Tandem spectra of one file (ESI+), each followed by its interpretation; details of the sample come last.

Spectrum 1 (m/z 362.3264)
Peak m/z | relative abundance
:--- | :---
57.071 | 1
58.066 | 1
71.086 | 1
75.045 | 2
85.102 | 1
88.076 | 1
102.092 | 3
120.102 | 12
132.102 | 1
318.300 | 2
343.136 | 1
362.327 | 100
Ion formula C20H44NO4+; adduct and structure open. Elutes at 26 s.
Fragment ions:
- 362.327: precursor
- 318.300: C18H40NO3+ (loss of C2H4O)
- 132.102: C6H14NO2+
- 120.102: C5H14NO2+
- 102.092: C5H12NO+
- 88.076: C4H10NO+
- 85.102: C6H13+
- 75.045: C3H7O2+
- 71.086: C5H11+
- 58.066: C3H8N+
- 57.071: C4H9+

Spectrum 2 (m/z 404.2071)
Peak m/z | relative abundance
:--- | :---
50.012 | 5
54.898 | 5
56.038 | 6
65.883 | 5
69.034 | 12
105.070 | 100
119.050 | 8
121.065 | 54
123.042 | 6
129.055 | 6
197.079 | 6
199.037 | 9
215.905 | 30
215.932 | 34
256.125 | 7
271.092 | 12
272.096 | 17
Ion formula C22H30NO6+; adduct and structure open. This ion alone may not settle the call. Elutes at 78 s.
Fragment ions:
- 129.055: C6H9O3+
- 121.065: C8H9O+
- 119.050: C8H7O+
- 105.070: C8H9+
- 69.034: C4H5O+

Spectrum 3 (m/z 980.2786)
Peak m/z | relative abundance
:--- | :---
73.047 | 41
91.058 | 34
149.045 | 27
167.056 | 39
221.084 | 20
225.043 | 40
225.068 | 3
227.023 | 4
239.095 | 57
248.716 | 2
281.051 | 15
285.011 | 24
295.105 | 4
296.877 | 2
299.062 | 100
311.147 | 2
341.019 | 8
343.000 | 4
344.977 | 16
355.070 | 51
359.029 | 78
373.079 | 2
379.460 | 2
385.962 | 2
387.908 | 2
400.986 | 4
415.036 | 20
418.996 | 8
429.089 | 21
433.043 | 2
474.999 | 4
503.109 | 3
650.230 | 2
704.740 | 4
Unassigned. Elutes at 27 s.

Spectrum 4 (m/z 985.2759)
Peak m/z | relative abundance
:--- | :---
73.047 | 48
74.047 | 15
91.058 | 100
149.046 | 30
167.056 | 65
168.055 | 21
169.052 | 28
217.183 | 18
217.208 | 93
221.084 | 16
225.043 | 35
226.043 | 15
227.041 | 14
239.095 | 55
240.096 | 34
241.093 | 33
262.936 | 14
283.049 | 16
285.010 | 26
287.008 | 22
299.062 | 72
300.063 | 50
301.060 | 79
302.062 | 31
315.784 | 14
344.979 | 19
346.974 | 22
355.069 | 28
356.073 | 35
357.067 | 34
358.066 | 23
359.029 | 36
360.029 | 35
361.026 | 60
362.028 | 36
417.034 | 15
No confident match or formula. Elutes at 47 s.

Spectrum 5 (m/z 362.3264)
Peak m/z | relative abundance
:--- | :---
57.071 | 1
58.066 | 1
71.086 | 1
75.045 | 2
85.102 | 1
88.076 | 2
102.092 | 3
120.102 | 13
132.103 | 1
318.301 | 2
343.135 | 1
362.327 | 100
Ion formula C20H44NO4+; adduct and structure open. Elutes at 60 s.
Fragment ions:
- 362.327: precursor
- 318.301: C18H40NO3+ (loss of C2H4O)
- 132.103: C6H14NO2+
- 120.102: C5H14NO2+
- 102.092: C5H12NO+
- 88.076: C4H10NO+
- 85.102: C6H13+
- 75.045: C3H7O2+
- 71.086: C5H11+
- 58.066: C3H8N+
- 57.071: C4H9+

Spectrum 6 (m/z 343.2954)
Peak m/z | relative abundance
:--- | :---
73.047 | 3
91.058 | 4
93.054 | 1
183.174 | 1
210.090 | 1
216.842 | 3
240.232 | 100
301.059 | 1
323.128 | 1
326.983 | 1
Ion formula C19H39N2O3+; adduct and structure open. Elutes at 44 s.
Fragment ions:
- 240.232: C15H30NO+ (loss of C4H9NO2)

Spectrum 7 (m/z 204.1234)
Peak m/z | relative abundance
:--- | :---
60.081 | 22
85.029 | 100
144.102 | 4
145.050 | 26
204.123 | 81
Ion formula C9H18NO4+; adduct and structure open. Likely class: Carboxylic acids and derivatives. Elutes at 70 s.
Fragment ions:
- 204.123: precursor
- 145.050: C6H9O4+ (loss of C3H9N)
- 144.102: C7H14NO2+ (loss of C2H4O2)
- 85.029: C4H5O2+ (loss of C5H13NO2)
- 60.081: C3H10N+ (loss of C6H8O4)

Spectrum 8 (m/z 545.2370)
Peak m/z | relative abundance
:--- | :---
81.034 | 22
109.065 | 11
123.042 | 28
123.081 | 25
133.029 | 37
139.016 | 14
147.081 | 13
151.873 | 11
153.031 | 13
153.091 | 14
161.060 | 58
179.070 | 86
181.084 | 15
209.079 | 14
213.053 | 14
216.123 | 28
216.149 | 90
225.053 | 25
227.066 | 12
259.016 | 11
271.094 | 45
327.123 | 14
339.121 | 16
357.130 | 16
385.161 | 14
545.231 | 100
Not annotated. Elutes at 78 s.

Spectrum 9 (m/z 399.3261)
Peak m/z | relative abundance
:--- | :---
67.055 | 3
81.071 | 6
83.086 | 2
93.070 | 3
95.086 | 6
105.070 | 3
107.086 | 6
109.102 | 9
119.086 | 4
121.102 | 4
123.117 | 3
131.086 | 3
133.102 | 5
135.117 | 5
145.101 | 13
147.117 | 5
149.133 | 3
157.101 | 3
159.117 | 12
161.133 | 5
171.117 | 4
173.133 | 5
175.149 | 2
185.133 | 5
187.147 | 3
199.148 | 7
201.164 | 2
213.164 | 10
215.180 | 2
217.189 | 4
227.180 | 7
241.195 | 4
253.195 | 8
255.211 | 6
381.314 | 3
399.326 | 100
Ion formula C27H43O2+; adduct and structure open. Possibly formed in the source. Elutes at 69 s.
Fragment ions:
- 399.326: precursor
- 255.211: C19H27+ (loss of C8H16O2)
- 253.195: C19H25+ (loss of C8H18O2)
- 241.195: C18H25+ (loss of C9H18O2)
- 227.180: C17H23+ (loss of C10H20O2)
- 215.180: C16H23+ (loss of C11H20O2)
- 213.164: C16H21+ (loss of C11H22O2)
- 201.164: C15H21+ (loss of C12H22O2)
- 199.148: C15H19+
- 185.133: C14H17+
- 175.149: C13H19+
- 173.133: C13H17+
- 171.117: C13H15+
- 161.133: C12H17+
- 159.117: C12H15+
- 157.101: C12H13+
- 149.133: C11H17+
- 147.117: C11H15+
- 145.101: C11H13+
- 135.117: C10H15+
- 133.102: C10H13+
- 131.086: C10H11+
- 123.117: C9H15+
- 121.102: C9H13+
- 119.086: C9H11+
- 109.102: C8H13+
- 107.086: C8H11+
- 105.070: C8H9+
- 95.086: C7H11+
- 93.070: C7H9+
- 83.086: C6H11+
- 81.071: C6H9+
- 67.055: C5H7+

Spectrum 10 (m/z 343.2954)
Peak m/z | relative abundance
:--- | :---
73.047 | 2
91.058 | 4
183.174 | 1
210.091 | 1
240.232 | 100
Ion formula C19H39N2O3+; adduct and structure open. Elutes at 21 s.
Fragment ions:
- 240.232: C15H30NO+ (loss of C4H9NO2)

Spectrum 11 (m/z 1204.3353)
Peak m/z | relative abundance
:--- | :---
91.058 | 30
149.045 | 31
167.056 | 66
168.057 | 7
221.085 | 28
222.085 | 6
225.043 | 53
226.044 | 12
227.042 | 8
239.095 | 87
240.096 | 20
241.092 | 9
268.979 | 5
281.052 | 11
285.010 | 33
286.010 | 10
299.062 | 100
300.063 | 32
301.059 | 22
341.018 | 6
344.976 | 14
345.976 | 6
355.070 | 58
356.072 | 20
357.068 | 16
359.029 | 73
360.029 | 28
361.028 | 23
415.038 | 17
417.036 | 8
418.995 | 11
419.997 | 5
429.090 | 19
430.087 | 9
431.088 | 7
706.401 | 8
No annotation. Elutes at 40 s.

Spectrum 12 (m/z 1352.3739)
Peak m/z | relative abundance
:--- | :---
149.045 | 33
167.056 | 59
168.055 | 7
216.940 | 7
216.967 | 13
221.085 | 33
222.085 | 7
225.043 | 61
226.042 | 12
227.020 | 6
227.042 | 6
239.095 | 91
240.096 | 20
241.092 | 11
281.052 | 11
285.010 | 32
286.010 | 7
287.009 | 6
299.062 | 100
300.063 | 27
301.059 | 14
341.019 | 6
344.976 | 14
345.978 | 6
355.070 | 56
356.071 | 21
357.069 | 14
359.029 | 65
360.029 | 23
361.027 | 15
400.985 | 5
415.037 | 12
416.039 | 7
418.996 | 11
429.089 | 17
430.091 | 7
No annotation. Elutes at 50 s.

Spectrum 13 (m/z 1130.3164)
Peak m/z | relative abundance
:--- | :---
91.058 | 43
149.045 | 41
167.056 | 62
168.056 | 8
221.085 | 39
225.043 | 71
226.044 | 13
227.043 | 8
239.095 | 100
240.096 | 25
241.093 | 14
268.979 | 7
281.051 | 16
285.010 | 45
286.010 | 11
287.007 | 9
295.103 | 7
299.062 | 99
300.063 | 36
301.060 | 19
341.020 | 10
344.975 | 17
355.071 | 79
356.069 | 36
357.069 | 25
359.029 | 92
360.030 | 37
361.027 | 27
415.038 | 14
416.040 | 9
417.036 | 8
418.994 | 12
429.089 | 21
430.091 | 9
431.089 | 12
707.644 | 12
Unassigned. Elutes at 50 s.

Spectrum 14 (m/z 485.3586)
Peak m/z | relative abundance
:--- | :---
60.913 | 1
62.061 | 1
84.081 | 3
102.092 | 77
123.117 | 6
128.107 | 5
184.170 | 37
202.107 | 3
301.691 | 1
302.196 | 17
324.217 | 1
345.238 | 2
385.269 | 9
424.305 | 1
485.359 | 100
Likely formula C26H48N2O6 ([M+H]+, ion C26H49N2O6+). Elutes at 64 s.
Fragment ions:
- 485.359: precursor
- 385.269: C20H37N2O5+ (loss of C6H12O)
- 302.196: C15H28NO5+ (loss of C11H21NO)
- 184.170: C11H22NO+
- 128.107: C7H14NO+
- 123.117: C9H15+
- 102.092: C5H12NO+
- 84.081: C5H10N+
Structure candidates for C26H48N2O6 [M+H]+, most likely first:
- CC1(C)CC(OC(=O)CCC(=O)OC2CC(C)(C)N(CCO)C(C)(C)C2)CC(C)(C)N1CCO: 49%
- CCON1C(C)(C)CC(OC(=O)CCC(=O)OC2CC(C)(C)N(OCC)C(C)(C)C2)CC1(C)C: 5%
- other: 46%

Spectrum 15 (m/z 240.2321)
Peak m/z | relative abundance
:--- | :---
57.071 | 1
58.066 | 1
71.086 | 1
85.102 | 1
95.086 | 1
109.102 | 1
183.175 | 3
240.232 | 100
Ion formula C15H30NO+; adduct and structure open. Possibly formed in the source. Elutes at 30 s.
Fragment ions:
- 240.232: precursor
- 183.175: C12H23O+ (loss of C3H7N)
- 109.102: C8H13+ (loss of C7H17NO)
- 95.086: C7H11+ (loss of C8H19NO)
- 85.102: C6H13+ (loss of C9H17NO)
- 71.086: C5H11+ (loss of C10H19NO)
- 58.066: C3H8N+ (loss of C12H22O)
- 57.071: C4H9+ (loss of C11H21NO)

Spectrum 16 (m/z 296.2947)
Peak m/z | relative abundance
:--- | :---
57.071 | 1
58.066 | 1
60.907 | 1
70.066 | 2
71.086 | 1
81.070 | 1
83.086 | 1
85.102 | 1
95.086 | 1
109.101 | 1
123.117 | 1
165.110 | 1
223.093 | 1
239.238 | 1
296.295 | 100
Ion formula C19H38NO+; adduct and structure open. Elutes at 47 s.
Fragment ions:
- 296.295: precursor
- 239.238: C16H31O+ (loss of C3H7N)
- 123.117: C9H15+ (loss of C10H23NO)
- 109.101: C8H13+ (loss of C11H25NO)
- 95.086: C7H11+
- 85.102: C6H13+
- 83.086: C6H11+
- 81.070: C6H9+
- 71.086: C5H11+
- 70.066: C4H8N+
- 58.066: C3H8N+
- 57.071: C4H9+

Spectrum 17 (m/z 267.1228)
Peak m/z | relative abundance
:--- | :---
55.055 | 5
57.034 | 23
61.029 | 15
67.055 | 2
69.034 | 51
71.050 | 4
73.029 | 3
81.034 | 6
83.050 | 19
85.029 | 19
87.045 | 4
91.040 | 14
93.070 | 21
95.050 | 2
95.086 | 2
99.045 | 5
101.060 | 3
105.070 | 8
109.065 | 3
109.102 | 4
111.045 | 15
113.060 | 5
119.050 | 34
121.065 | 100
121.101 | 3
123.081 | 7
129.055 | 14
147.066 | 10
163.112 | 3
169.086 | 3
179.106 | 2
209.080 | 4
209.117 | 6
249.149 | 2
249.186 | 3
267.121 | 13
Ion formula C14H19O5+; adduct and structure open. Elutes at 82 s.
Fragment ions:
- 267.121: precursor
- 147.066: C6H11O4+ (loss of C8H8O)
- 129.055: C6H9O3+ (loss of C8H10O2)
- 123.081: C8H11O+ (loss of C6H8O4)
- 121.065: C8H9O+ (loss of C6H10O4)
- 119.050: C8H7O+ (loss of C6H12O4)
- 113.060: C6H9O2+ (loss of C8H10O3)
- 111.045: C6H7O2+ (loss of C8H12O3)
- 105.070: C8H9+ (loss of C6H10O5)
- 99.045: C5H7O2+ (loss of C9H12O3)
- 93.070: C7H9+ (loss of C7H10O5)
- 91.040: C3H7O3+ (loss of C11H12O2)
- 87.045: C4H7O2+ (loss of C10H12O3)
- 85.029: C4H5O2+ (loss of C10H14O3)
- 83.050: C5H7O+ (loss of C9H12O4)
- 81.034: C5H5O+ (loss of C9H14O4)
- 71.050: C4H7O+ (loss of C10H12O4)
- 69.034: C4H5O+ (loss of C10H14O4)
- 61.029: C2H5O2+
- 57.034: C3H5O+
- 55.055: C4H7+
Structure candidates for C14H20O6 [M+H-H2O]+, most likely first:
- Cc1ccc(C2OC(CO)C(O)C(C(O)CO)O2)cc1: 6%
- Cc1ccc(C2OCC(O)C(C(O)C(O)CO)O2)cc1: 6%
- other: 88%

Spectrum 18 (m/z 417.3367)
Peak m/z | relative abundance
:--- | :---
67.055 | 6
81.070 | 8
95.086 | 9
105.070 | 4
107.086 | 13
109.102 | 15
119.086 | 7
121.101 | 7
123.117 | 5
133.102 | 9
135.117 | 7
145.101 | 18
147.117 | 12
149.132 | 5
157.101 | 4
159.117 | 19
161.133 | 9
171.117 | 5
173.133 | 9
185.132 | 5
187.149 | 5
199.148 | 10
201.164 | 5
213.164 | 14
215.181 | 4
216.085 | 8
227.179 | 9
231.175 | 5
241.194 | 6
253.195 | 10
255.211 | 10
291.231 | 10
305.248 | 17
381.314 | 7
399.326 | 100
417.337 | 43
Ion formula C27H45O3+; adduct and structure open. Likely class: Steroids and steroid derivatives. Possibly formed in the source. Elutes at 67 s.
Fragment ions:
- 417.337: precursor
- 399.326: C27H43O2+ (loss of H2O)
- 305.248: C20H33O2+ (loss of C7H12O)
- 255.211: C19H27+ (loss of C8H18O3)
- 231.175: C16H23O+ (loss of C11H22O2)
- 227.179: C17H23+ (loss of C10H22O3)
- 215.181: C16H23+
- 213.164: C16H21+
- 201.164: C15H21+
- 199.148: C15H19+
- 187.149: C14H19+
- 173.133: C13H17+
- 171.117: C13H15+
- 161.133: C12H17+
- 159.117: C12H15+
- 157.101: C12H13+
- 149.132: C11H17+
- 147.117: C11H15+
- 145.101: C11H13+
- 135.117: C10H15+
- 133.102: C10H13+
- 123.117: C9H15+
- 121.101: C9H13+
- 119.086: C9H11+
- 109.102: C8H13+
- 107.086: C8H11+
- 95.086: C7H11+
- 81.070: C6H9+
- 67.055: C5H7+

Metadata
Organism: Danio rerio
Instrument: Thermo Q Exactive HF-X Orbitrap
Time: 4 weeks
Material: muscle
Genotype: tango2 mutant
Method: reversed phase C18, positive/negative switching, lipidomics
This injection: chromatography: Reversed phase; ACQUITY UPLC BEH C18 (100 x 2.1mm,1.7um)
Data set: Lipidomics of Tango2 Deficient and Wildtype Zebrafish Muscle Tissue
